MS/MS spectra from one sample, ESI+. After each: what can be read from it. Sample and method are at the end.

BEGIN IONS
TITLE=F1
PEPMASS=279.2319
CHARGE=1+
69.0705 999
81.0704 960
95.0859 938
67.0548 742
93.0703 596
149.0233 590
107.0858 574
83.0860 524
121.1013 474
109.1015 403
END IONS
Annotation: [M+H-H2O]+ of FA 18:2;O, C18H32O3; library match, given at the level the spectrum supports. Only the carbons, unsaturation and extra oxygens of the chain are known. RT 6.3 min.
Peak formulas, by exact mass: 67.0548 C5H7+; 69.0705 C5H9+; 81.0704 C6H9+; 83.0860 C6H11+; 93.0703 C7H9+; 95.0859 C7H11+; 107.0858 C8H11+; 109.1015 C8H13+

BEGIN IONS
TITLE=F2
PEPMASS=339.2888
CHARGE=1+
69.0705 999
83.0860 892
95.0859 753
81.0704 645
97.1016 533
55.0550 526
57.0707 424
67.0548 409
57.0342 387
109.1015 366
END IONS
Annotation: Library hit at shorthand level: MG 18:1 | C21H40O4 | [M+H-H2O]+. The chain is known only by its carbons and double bonds. RT 6.1 min.
Peak formulas, by exact mass: 55.0550 C4H7+; 57.0342 C3H5O+; 57.0707 C4H9+; 67.0548 C5H7+; 69.0705 C5H9+; 81.0704 C6H9+; 83.0860 C6H11+; 95.0859 C7H11+; 97.1016 C7H13+; 109.1015 C8H13+

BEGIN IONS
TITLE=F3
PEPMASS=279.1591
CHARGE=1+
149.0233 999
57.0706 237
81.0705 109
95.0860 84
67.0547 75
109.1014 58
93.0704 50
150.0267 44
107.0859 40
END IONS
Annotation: [M+H]+ of C16H22O4. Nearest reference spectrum Dibutyl phthalate, CCCCOC(=O)c1ccccc1C(=O)OCCCC; the fit is partial, so an isomer is as likely. RT 6.0 min.
Peak formulas, by exact mass: 57.0706 C4H9+; 67.0547 C5H7+; 81.0705 C6H9+; 95.0860 C7H11+; 109.1014 C8H13+; 149.0233 C8H5O3+

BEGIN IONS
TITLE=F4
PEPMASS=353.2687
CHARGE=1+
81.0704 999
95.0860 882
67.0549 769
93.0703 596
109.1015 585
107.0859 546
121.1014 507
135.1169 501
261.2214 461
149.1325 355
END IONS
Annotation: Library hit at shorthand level: MG 18:3 | C21H36O4 | [M+H]+. RT 5.7 min.
Peak formulas, by exact mass: 67.0549 C5H7+; 81.0704 C6H9+; 93.0703 C7H9+; 95.0860 C7H11+; 107.0859 C8H11+; 109.1015 C8H13+; 135.1169 C10H15+; 149.1325 C11H17+; 261.2214 C18H29O+

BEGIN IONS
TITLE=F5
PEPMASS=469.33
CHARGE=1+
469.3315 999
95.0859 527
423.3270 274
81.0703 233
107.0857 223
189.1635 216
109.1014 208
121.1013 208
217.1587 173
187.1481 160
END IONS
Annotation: Level 3: C30H44O4 | [M+H]+ | CC12CCC(=O)C(C)(C)C1CCC1(C)C2C(=O)CC2=C3CC(C)(C(=O)O)CCC3(C)CCC21C or isomer. RT 6.1 min.
Peak formulas, by exact mass: 81.0703 C6H9+; 95.0859 C7H11+; 107.0857 C8H11+; 109.1014 C8H13+; 187.1481 C14H19+; 189.1635 C14H21+; 217.1587 C15H21O+; 423.3270 C29H43O2+; 469.3315 C30H45O4+ (precursor)

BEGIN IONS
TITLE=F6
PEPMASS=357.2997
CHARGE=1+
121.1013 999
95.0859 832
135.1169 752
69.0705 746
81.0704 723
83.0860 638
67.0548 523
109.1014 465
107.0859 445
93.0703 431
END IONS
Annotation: [M+H]+ of MG 18:1, C21H40O4; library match, given at the level the spectrum supports. Double-bond position and branching are not determined. RT 6.1 min.
Peak formulas, by exact mass: 67.0548 C5H7+; 69.0705 C5H9+; 81.0704 C6H9+; 83.0860 C6H11+; 93.0703 C7H9+; 95.0859 C7H11+; 107.0859 C8H11+; 109.1014 C8H13+; 135.1169 C10H15+

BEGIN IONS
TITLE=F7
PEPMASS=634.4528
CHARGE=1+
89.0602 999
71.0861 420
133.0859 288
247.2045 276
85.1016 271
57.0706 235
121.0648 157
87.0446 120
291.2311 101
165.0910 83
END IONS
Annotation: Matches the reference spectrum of Nonoxynol-9. Formula C33H60O10, ion [M+NH4]+, structure C(COc1ccc(CCCCCCCCC)cc1)OCCOCCOCCOCCOCCOCCOCCOCCO. Stereochemistry is not determined. RT 6.5 min.
Peak formulas, by exact mass: 57.0706 C4H9+ (*CCCC); 71.0861 C5H11+ (*CCCCC); 85.1016 C6H13+ (*CCCCCC); 87.0446 C4H7O2+; 89.0602 C4H9O2+ (*CCOCCO); 121.0648 C8H9O+; 133.0859 C6H13O3+ (*CCOCCOCCO); 165.0910 C10H13O2+

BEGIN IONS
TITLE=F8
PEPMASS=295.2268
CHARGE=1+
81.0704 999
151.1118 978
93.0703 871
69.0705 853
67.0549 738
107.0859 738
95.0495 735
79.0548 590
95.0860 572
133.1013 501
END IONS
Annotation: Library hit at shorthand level: FA 18:3;O | C18H30O3 | [M+H]+. Only the carbons, unsaturation and extra oxygens of the chain are known. RT 6.0 min.
Peak formulas, by exact mass: 67.0549 C5H7+; 69.0705 C5H9+; 79.0548 C6H7+; 81.0704 C6H9+; 93.0703 C7H9+; 95.0495 C6H7O+; 95.0860 C7H11+; 107.0859 C8H11+; 133.1013 C10H13+; 151.1118 C10H15O+

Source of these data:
Source: Euphorbiaceae
Acquired on: Q-Exactive Plus
Preparation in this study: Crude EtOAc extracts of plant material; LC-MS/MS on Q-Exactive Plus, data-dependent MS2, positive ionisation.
Setting: New Caledonia
Material: plant crude extract
Extract: ethyl acetate
Method: Q-Exactive Plus, ddMS2, positive mode
Study: New Caledonian Euphorbiaceae part2
